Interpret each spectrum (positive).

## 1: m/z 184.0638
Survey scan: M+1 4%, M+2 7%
strong (>30%): 104.107 [C5H14NO+ loss of SO3] 184.064 [C5H14NO4S+ (precursor)]
weak (<5%): 60.082 86.097 98.097
Which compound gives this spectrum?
Composition C5H14NO4S+; not identified further. Likely class: Organic sulfuric acids and derivatives. tR 7.3 min. Collision energy 35.

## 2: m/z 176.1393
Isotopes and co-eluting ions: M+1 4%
strong (>30%): 118.086 [C5H12NO2+ loss of C2H6N2]
medium (5-30%): 176.143
Which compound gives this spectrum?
Best ion formula, uncertain: C7H18N3O2+. tR 7.9 min. Collision energy 35.
Candidates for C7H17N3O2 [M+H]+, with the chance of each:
3-[bis(2-hydroxyethyl)amino]propanimidamide, N=C(N)CCN(CCO)CCO: 0.18
other: 0.82

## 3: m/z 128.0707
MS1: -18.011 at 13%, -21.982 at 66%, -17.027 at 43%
strong (>30%): 82.066 [C5H8N+ loss of CH2O2] 100.076 [C5H10NO+ loss of CO] 128.071 [C6H10NO2+ (precursor)]
medium (5-30%): 55.055 [C4H7+ loss of C2H3NO2] 57.071 [C4H9+ loss of C2HNO2] 83.050 [C5H7O+ loss of CH3NO] 110.061 [C6H8NO+ loss of H2O] 111.044 [C6H7O2+ loss of NH3] 111.056
weak (<5%): 58.066 [C3H8N+ loss of C3H2O2] 63.954 72.928 83.086 105.910
Which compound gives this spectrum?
Composition C6H10NO2+; not identified further. tR 8.0 min. Collision energy 35.

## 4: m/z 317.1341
strong (>30%): 317.134 [C13H21N2O7+ (precursor)]
medium (5-30%): 229.082 [C9H13N2O5+ loss of C4H8O2] 258.121 [C11H18N2O5+•]
weak (<5%): 106.905 155.162 163.086 [C9H11N2O+] 170.843 181.060 [C8H9N2O3+] 181.097 191.081 [C10H11N2O2+] 209.092 [C10H13N2O3+] 253.082 [C11H13N2O5+ loss of C2H8O2] 256.844 270.882 273.071 288.894 294.062 302.111
Best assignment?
C13H21N2O7+; most likely C13H20N2O7 as [M+H]+. No structure assigned. Likely class: Carboxylic acids and derivatives. tR 8.6 min. Collision energy 35.
Candidates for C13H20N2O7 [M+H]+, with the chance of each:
COC1=C(NCC(=O)O)CC(O)(CO)CC1=NC=C(O)CO (in silico): 0.13
COC1=C(NC(C)C(=O)O)CC(O)(CO)CC1=NCC(=O)O (in silico): 0.04
COC1=C(NC(CO)C(=O)O)CC(CO)CC1=NCC(=O)O: 0.03
other: 0.80

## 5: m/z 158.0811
strong (>30%): 95.050 [C6H7O+ loss of CH5NO2] 141.001 158.081 [C7H12NO3+ (precursor)]
medium (5-30%): 58.066 [C3H8N+] 72.045 [C3H6NO+ loss of C4H6O2] 105.045 130.086 [C6H12NO2+ loss of CO]
weak (<5%): 53.039 72.081 [C4H10N+ loss of C3H2O3] 77.039 [C6H5+ loss of CH7NO3] 85.029 98.097 102.092 112.076
Identity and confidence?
Composition C7H12NO3+; not identified further. tR 8.6 min. Collision energy 35.

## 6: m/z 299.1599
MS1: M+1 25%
strong (>30%): 255.098 [C11H15N2O5+ loss of C3H8] 299.160 [C14H23N2O5+ (precursor)]
medium (5-30%): 224.115 [C11H16N2O3+•] 225.123 [C11H17N2O3+ loss of C3H6O2] 253.118 [C12H17N2O4+ loss of C2H6O] 284.137
weak (<5%): 69.956 86.879 90.056 114.055 138.055 [C7H8NO2+] 166.050 [C8H8NO3+] 193.097 [C10H13N2O2+] 207.077 219.780 252.112 271.943 276.887
Best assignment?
C14H23N2O5+; most likely C14H22N2O5 as [M+H]+. No structure assigned. Likely class: Carboxylic acids and derivatives. tR 9.1 min. Collision energy 35.

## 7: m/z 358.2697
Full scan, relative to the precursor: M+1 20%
strong (>30%): 100.113 [C6H14N+] 114.092 [C6H12NO+] 358.270 [C18H36N3O4+ (precursor)]
medium (5-30%): 209.165 [C12H21N2O+] 227.175 [C12H23N2O2+] 228.160 [C12H22NO3+]
weak (<5%): 67.039 70.046 83.086 [C6H11+] 96.081 [C6H10N+] 117.139 [C6H17N2+] 213.196 [C12H25N2O+] 225.854 245.186 [C12H25N2O3+] 311.759 340.260 [C18H34N3O3+ loss of H2O] 347.902
Which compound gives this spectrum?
C18H36N3O4+; most likely C18H35N3O4 as [M+H]+. No structure assigned. Likely class: Fatty Acyls. tR 9.1 min. Collision energy 35.
Candidates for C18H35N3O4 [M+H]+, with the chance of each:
6-[6-(6-aminohexanoylamino)hexanoylamino]hexanoic acid, NCCCCCC(=O)NCCCCCC(=O)NCCCCCC(=O)O: 0.06
NCCCCCCNC(=O)CCCCC(=O)NCCCCCC(=O)O (in silico): 0.05
other: 0.89

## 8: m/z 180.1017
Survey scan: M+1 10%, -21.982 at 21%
strong (>30%): 180.102 [C10H14NO2+ (precursor)]
medium (5-30%): 121.089 [C8H11N+•]
weak (<5%): 56.966 116.002 134.012 162.091 [C10H12NO+ loss of H2O]
What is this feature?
Composition C10H14NO2+; not identified further. tR 9.2 min. Collision energy 35.
Candidates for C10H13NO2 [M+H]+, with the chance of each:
Sulcatin, Cc1cc[n+](C)cc1CCC(=O)[O-]: 0.13
3-(2,6-dimethyl-4-pyridinyl)propanoic acid, Cc1cc(CCC(=O)O)cc(C)n1: 0.05
other: 0.82

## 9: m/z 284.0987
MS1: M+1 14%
strong (>30%): 152.057 [C5H6N5O+]
medium (5-30%): 216.918
weak (<5%): 136.062 216.930
Which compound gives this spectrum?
C10H14N5O5+; most likely C10H13N5O5 as [M+H]+. No structure assigned. tR 9.7 min. Collision energy 35.
Candidates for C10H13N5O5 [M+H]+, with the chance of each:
Guanosine, Nc1nc2c(ncn2C2OC(CO)C(O)C2O)c(=O)[nH]1: 0.38
Crotonoside, Nc1nc(O)nc2c1ncn2C1OC(CO)C(O)C1O: 0.06
[O-][NH2+]c1ncnc2c1ncn2C1OC(CO)C(O)C1O: 0.05
other: 0.51

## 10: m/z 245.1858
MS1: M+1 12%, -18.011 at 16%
strong (>30%): 100.113 [C6H14N+] 245.186 [C12H25N2O3+ (precursor)]
medium (5-30%): 83.086 [C6H11+] 117.139 [C6H17N2+] 209.165 [C12H21N2O+ loss of 2 H2O] 227.175
weak (<5%): 55.055 [C4H7+] 101.060 114.092 125.107 182.154 210.149
What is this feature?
C12H25N2O3+; most likely C12H24N2O3 as [M+H]+. No structure assigned. tR 9.9 min. Collision energy 35.
Candidates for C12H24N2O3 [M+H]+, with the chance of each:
6-(6-aminohexylamino)-6-oxohexanoic acid, NCCCCCCNC(=O)CCCCC(=O)O (in silico): 0.22
other: 0.78

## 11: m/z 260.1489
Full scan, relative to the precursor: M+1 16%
strong (>30%): 114.092 [C6H12NO+]
medium (5-30%): 84.081 [C5H10N+] 190.939 213.955 214.144 [C11H20NO3+ loss of CH2O2] 242.138 [C12H20NO4+ loss of H2O] 260.150 [C12H22NO5+ (precursor)]
weak (<5%): 96.081 129.102 132.102 147.113 188.007 195.945 224.128 226.986
Which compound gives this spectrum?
C12H22NO5+; most likely C12H21NO5 as [M+H]+. No structure assigned. tR 10.0 min. Collision energy 35.
Candidates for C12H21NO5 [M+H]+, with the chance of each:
6-(5-carboxypentylamino)-6-oxohexanoic acid, O=C(O)CCCCCNC(=O)CCCCC(=O)O: 0.46
6-(6-aminohexanoyloxy)-6-oxohexanoic acid, NCCCCCC(=O)OC(=O)CCCCC(=O)O: 0.07
other: 0.47

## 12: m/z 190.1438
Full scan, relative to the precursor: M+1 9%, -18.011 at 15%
strong (>30%): 116.071 [C5H10NO2+ loss of C4H10O] 190.144 [C9H20NO3+ (precursor)]
medium (5-30%): 60.082 [C3H10N+] 85.065 [C5H9O+] 98.061 [C5H8NO+ loss of C4H12O2] 144.138 [C8H18NO+ loss of CH2O2]
weak (<5%): 67.055 70.066 [C4H8N+] 126.091 131.071 [C6H11O3+ loss of C3H9N] 144.102 149.023 154.086 172.097
Which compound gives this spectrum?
Composition C9H20NO3+; not identified further. tR 10.0 min. Collision energy 35.

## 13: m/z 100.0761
strong (>30%): 100.076 [C5H10NO+ (precursor)]
medium (5-30%): 72.045 [C3H6NO+ loss of C2H4]
weak (<5%): 55.055 [C4H7+ loss of CH3NO] 56.966 58.030 [C2H4NO+ loss of C3H6] 58.954 69.034 [C4H5O+ loss of CH5N] 72.081 [C4H10N+ loss of CO] 82.066 [C5H8N+ loss of H2O] 83.025 83.050 [C5H7O+ loss of NH3] 83.086
What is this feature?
Composition C5H10NO+; not identified further. tR 10.1 min. Collision energy 35.

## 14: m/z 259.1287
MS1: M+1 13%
strong (>30%): 259.129 [C11H19N2O5+ (precursor)]
medium (5-30%): 184.084 [C8H12N2O3+•] 213.087 [C9H13N2O4+ loss of C2H6O] 244.105 [C10H16N2O5+•]
weak (<5%): 151.086 [C8H11N2O+] 170.081 [C8H12NO3+ loss of C3H7NO2] 185.092 [C8H13N2O3+ loss of C3H6O2] 188.942 189.942 199.108 [C9H15N2O3+ loss of C2H4O2] 211.958 212.079 [C9H12N2O4+•] 212.953 212.958 213.954 217.159 223.108 [C11H15N2O3+ loss of 2 H2O] 235.969
Best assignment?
C11H19N2O5+; most likely C11H18N2O5 as [M+H]+. No structure assigned. tR 11.0 min. Collision energy 35.
Candidates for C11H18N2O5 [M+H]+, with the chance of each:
aplysiapalythine C, CN=C1CC(O)(CO)CC(NCC(=O)O)=C1OC: 0.29
COC1=C(NC=C(O)CO)CC(O)(CO)CC1=N (in silico): 0.06
other: 0.65

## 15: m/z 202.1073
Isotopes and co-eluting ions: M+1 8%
strong (>30%): 202.107 [C9H16NO4+ (precursor)]
medium (5-30%): 60.082 [C3H10N+] 97.029 [C5H5O2+] 143.034 [C6H7O4+ loss of C3H9N]
weak (<5%): 58.066 69.034 [C4H5O+] 101.957 115.039 [C5H7O3+ loss of C4H9NO] 125.023 [C6H5O3+ loss of C3H11NO] 155.963 155.970 156.009 158.015 173.974 173.992 178.997 179.024 197.008
What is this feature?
Composition C9H16NO4+; not identified further. tR 11.5 min. Collision energy 35.
Candidates, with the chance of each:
[(2R,3R)-2,3-dicarboxycyclopropyl]methyl-trimethylazanium, C[N+](C)(C)CC1C(C(=O)[O-])C1C(=O)O as [M+H]+: 0.18
C[N+](C)(C)CCC(=CC(=O)O)C(=O)O as [M]+ (in silico): 0.04
other: 0.78

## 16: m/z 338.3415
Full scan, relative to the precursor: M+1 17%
strong (>30%): 83.086 [C6H11+] 338.342 [C22H44NO+ (precursor)]
medium (5-30%): 57.071 [C4H9+] 67.055 [C5H7+] 69.071 [C5H9+] 71.086 [C5H11+] 81.070 [C6H9+] 84.045 [C4H6NO+] 95.086 [C7H11+] 97.102 [C7H13+] 109.102 [C8H13+] 111.117 [C8H15+] 114.092 [C6H12NO+] 121.101 [C9H13+] 135.117 [C10H15+] 288.939 303.305 [C22H39+ loss of H2O + NH3] 321.315
What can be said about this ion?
Composition C22H44NO+; not identified further. Likely class: Fatty Acyls. tR 13.1 min. Collision energy 35.

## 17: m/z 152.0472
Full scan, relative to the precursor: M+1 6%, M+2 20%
strong (>30%): 152.047 [C6H11KNO+ (precursor)]
medium (5-30%): 58.066 [C3H8N+ loss of C3H3KO] 59.074
weak (<5%): 66.914 66.956 89.918 90.917 97.093 129.015 129.020 149.899
Which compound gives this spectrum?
Composition C6H11KNO+; not identified further. Another ion of the same compound would help confirm this. tR 13.9 min. Collision energy 35.

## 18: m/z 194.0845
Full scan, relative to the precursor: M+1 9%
strong (>30%): 72.081 [C4H10N+] 135.044 194.085 [C7H16NO3S+ (precursor)]
medium (5-30%): 58.066 [C3H8N+] 123.011 [C3H7O3S+ loss of C4H9N] 147.080 149.060
weak (<5%): 51.026 59.050 70.988 71.074 96.953 123.841 128.047 141.022 148.113 165.036 189.071
Annotation?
Composition C7H16NO3S+; not identified further. Another ion of the same compound would help confirm this. tR 15.3 min. Collision energy 35.

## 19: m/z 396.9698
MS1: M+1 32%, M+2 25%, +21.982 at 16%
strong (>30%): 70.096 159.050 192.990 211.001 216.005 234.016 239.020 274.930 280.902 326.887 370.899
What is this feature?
No confident match or formula. tR 17.9 min. Collision energy 35.

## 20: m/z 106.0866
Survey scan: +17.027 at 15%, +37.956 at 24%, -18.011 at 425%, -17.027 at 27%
strong (>30%): 64.955 70.066 [C4H8N+ loss of 2 H2O] 88.076 [C4H10NO+ loss of H2O] 106.087 [C4H12NO2+ (precursor)]
medium (5-30%): 66.978 66.983 72.894 83.110
What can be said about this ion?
Composition C4H12NO2+; not identified further. Another ion of the same compound would help confirm this. tR 21.1 min. Collision energy 35.

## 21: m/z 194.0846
strong (>30%): 72.081 [C4H10N+] 135.044 194.085 [C7H16NO3S+ (precursor)]
medium (5-30%): 58.066 [C3H8N+] 71.074 123.011 [C3H7O3S+ loss of C4H9N] 149.060 171.061
weak (<5%): 100.031 102.040 133.841 133.953 141.022 147.080 148.046 166.056 179.961
Identity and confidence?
Composition C7H16NO3S+; not identified further. Another ion of the same compound would help confirm this. tR 23.3 min. Collision energy 35.

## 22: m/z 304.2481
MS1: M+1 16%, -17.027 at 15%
strong (>30%): 111.117 [C8H15+] 236.953
medium (5-30%): 69.070 [C5H9+] 89.073 104.111 105.087 113.060 [C6H9O2+] 113.117 149.004 180.831 192.990 199.169 [C12H23O2+] 211.000 216.005 241.957 252.930 272.086
Annotation?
Composition C16H34NO4+; not identified further. tR 23.5 min. Collision energy 35.
Candidates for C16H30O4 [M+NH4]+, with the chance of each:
2,2,4-Trimethyl-1,3-pentadienol diisobutyrate, CC(C)C(=O)OCC(C)(C)C(OC(=O)C(C)C)C(C)C: 0.39
2,4,4-trimethylpentane-1,3-diyl bis(2-methylpropanoate), CC(C)C(=O)OCC(C)C(OC(=O)C(C)C)C(C)(C)C: 0.05
other: 0.56

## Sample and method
Instrument: Q Exactive
Material: marine particulate matter on filter
Setting: Puget Sound seawater, 8 m depth, summer
Method: HILIC positive mode DDA
Treatment: 13C7,15N-labelled homarine
Latitude and longitude as deposited: 48.15 N, 123.01 W
Dose: 90 nM
Time: 0 hours
Title: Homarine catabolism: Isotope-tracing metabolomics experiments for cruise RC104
